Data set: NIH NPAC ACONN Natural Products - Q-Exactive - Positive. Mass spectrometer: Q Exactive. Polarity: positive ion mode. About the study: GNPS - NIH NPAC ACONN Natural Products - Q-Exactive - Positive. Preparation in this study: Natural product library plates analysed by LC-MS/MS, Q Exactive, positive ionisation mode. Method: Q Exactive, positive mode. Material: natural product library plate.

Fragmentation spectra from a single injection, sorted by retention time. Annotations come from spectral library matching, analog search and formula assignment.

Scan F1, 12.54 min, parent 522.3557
>50%	104.1070 [C5H14NO+],184.0734 [C5H15NO4P+]
15-50%	86.0965 [C5H12N+]
<15%	123.0644,124.9999 [C2H6O4P+],286.0502,308.3838,404.2455,504.3467,522.3536 [precursor]
-> Fragments are those of a lysophosphatidylcholine. Mass fits LPC 18:1, C26H52NO7P, as [M+H]+.

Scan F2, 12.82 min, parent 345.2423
>50%	137.0596 [C8H9O2+]
<15%	95.0855 [C7H11+],107.0854,109.1008 [C8H13+],111.0805,121.1011 [C9H13+],123.1171 [C9H15+],151.0755 [C9H11O2+],177.0911 [C11H13O2+],177.1637 [C13H21+],203.1792 [C15H23+],221.1902 [C15H25O+],327.2326 [C22H31O2+ (H2O lost)],345.2426 [precursor]
-> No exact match. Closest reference: LL-Z1272.Episilon, CC(=CCc1c(O)cc(C)c(C=O)c1O)CCC1(C)C(C)CCC(=O)C1C ([M+H]+ 373.2373), shifted by -27.9949 (-CO). Likely C22H32O3, observed as [M+H]+. The scaffold is a hypothesis.

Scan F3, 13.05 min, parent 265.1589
>50%	91.0542 [C7H7+],117.0698 [C9H9+]
15-50%	105.0698 [C8H9+],143.0854 [C11H11+]
<15%	107.0491,115.0541,119.0854,128.0619,129.0698,131.0854,133.1010,161.0960 [C11H13O+],169.1013
-> The ion is C19H21O+. Estimated probability 1.00.
Possible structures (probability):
  DAH-3-Keto-4-en, O=C(C=CCCc1ccccc1)CCc1ccccc1 as [M+H]+ 17%
  5-hydroxy-1,7-diphenylheptan-3-one, O=C(CCc1ccccc1)CC(O)CCc1ccccc1 as [M+H-H2O]+ 3%
  not listed 80%

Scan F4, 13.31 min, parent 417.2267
>50%	316.1305 [C18H20O5+•],417.2267 [precursor]
15-50%	301.1069 [C17H17O5+],347.1488 [C19H23O6+ (C5H10 lost)],402.2037 [C23H30O6+•]
<15%	273.1129 [C16H17O4+],285.1120 [C17H17O4+],315.1223 [C18H19O5+],317.1018 [C17H17O6+],332.1251,345.1329 [C19H21O6+ (C5H12 lost)],355.1537 [C21H23O5+ (C3H10O lost)],371.1852 [C22H27O5+ (C2H6O lost)],386.2085 [C23H30O5+•]
-> [M+H]+ of schisandrin A (C24H32O6); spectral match. COc1cc2c(c(OC)c1OC)-c1c(cc(OC)c(OC)c1OC)CC(C)C(C)C2

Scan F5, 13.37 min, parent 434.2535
>50%	316.1305 [C18H20O5+•],417.2271 [C24H33O6+ (NH3 lost)]
15-50%	301.1075,347.1479 [C19H23O6+ (C5H13N lost)],402.2052
<15%	69.9213,98.0822,212.0440,262.9024,285.1117,286.1207,329.7730,386.2074
-> [M+NH4]+ of schisandrin A (C24H32O6); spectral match. COc1cc2c(c(OC)c1OC)-c1c(cc(OC)c(OC)c1OC)CC(C)C(C)C2. (Phenylpropanoids and polyketides > Tannins)

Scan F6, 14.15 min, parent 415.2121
>50%	384.1930 [C23H28O5+•],415.2117 [precursor]
15-50%	119.0852 [C9H11+],342.1462 [C20H22O5+•],346.1403 [C19H22O6+•],359.1471,369.1689 [C22H25O5+ (C2H6O lost)],373.1630
<15%	328.1285,331.1146,338.1508 [C21H22O4+•],353.1747 [C22H25O4+ (C2H6O2 lost)],385.1633 [C22H25O6+ (C2H6 lost)],400.1869 [C23H28O6+•]
-> Putatively Schizandrin (C24H32O7, [M+H-H2O]+): COc1cc2c(c(OC)c1OC)-c1c(cc(OC)c(OC)c1OC)CC(C)(O)C(C)C2

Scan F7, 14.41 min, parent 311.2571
>50%	311.2562 [precursor]
15-50%	85.0649 [C5H9O+],95.0853 [C7H11+]
<15%	66.0743,67.0546 [C5H7+],69.0702 [C5H9+],79.0546 [C6H7+],81.0701 [C6H9+],83.0856 [C6H11+],93.0699 [C7H9+],107.0855 [C8H11+],109.1009 [C8H13+],121.1010 [C9H13+],139.9142
-> The ion is C19H35O3+. Likely class: Fatty Acyls. Estimated probability 1.00.

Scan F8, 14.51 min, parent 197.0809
>50%	179.0704 [C10H11O3+ (H2O lost)]
15-50%	113.0597 [C6H9O2+ (C4H4O2 lost)],151.0755 [C9H11O2+ (CH2O2 lost)],161.0600 [C10H9O2+ (2 H2O lost)],197.0809 [precursor]
<15%	68.9976,71.0495,85.0651,95.0494 [C6H7O+],109.0649 [C7H9O+ (C3H4O3 lost)],111.0805 [C7H11O+ (C3H2O3 lost)],123.0440 [C7H7O2+ (C3H6O2 lost)],137.0599 [C8H9O2+ (C2H4O2 lost)],155.0707 [C8H11O3+ (C2H2O lost)]
-> The ion is C10H13O4+. Estimated probability 1.00.

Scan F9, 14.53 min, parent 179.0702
>50%	151.0755 [C9H11O2+ (CO lost)],179.0704 [precursor]
15-50%	123.0440 [C7H7O2+ (C3H4O lost)],161.0597 [C10H9O2+ (H2O lost)]
<15%	68.9974 [C3HO2+],84.8682,95.0492 [C6H7O+ (C4H4O2 lost)],109.0650 [C7H9O+ (C3H2O2 lost)],111.0805,116.9640,129.9683,133.0648 [C9H9O+ (CH2O2 lost)],146.0187,155.9743
-> The ion is C10H11O3+. Estimated probability 1.00. Possibly an in-source product of F8.

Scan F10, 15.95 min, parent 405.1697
>50%	349.1071 [C21H17O5+ (C4H8 lost)]
15-50%	331.0964 [C21H15O4+ (C4H10O lost)],405.1696 [precursor]
<15%	69.0701,275.1065,295.0601,303.1017 [C20H15O3+],307.0968,334.0831,337.1068
-> [M+H]+ of C25H24O5: osajin, CC(C)=CCc1c2c(c3occ(-c4ccc(O)cc4)c(=O)c3c1O)C=CC(C)(C)O2, or an isomer much like it. Likely class: Isoflavonoids. Estimated probability 0.91.
Possible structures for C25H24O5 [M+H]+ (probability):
  osajin, CC(C)=CCc1c2c(c3occ(-c4ccc(O)cc4)c(=O)c3c1O)C=CC(C)(C)O2 46%
  Warangalone, CC(C)=CCc1c2c(c(O)c3c(=O)c(-c4ccc(O)cc4)coc13)C=CC(C)(C)O2 3%
  not listed 51%

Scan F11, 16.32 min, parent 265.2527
>50%	69.0702 [C5H9+],81.0701 [C6H9+],83.0856 [C6H11+],95.0855 [C7H11+],97.1012 [C7H13+],265.2525 [precursor]
15-50%	55.0547 [C4H7+],67.0546 [C5H7+],109.1014 [C8H13+],111.1169 [C8H15+],123.1166 [C9H15+],135.1165 [C10H15+],149.1324 [C11H17+],247.2419 [C18H31+ (H2O lost)]
-> The ion is C18H33O+. Estimated probability 1.00.

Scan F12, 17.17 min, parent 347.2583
>50%	69.0702 [C5H9+],149.1325 [C11H17+],315.2319 [C21H31O2+ (CH4O lost)]
15-50%	57.0704 [C4H9+],83.0856 [C6H11+],93.0699 [C7H9+],95.0855 [C7H11+],107.0855 [C8H11+],121.1012 [C9H13+],125.1326 [C9H17+],147.1173 [C11H15+],191.1063 [C12H15O2+],219.2108 [C16H27+],245.1540 [C16H21O2+]
-> The ion is C22H35O3+. Estimated probability 1.00.

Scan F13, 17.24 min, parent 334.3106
>50%	334.3102 [precursor]
<15%	55.0546 [C4H7+],57.0703 [C4H9+],67.0545 [C5H7+],69.0702 [C5H9+],79.0543 [C6H7+],81.0337 [C5H5O+],81.0701 [C6H9+],83.0858 [C6H11+],95.0854 [C7H11+],107.0851 [C8H11+],109.1013 [C8H13+],121.1010 [C9H13+],135.1168 [C10H15+]
-> The ion is C22H40NO+. Estimated probability 1.00.
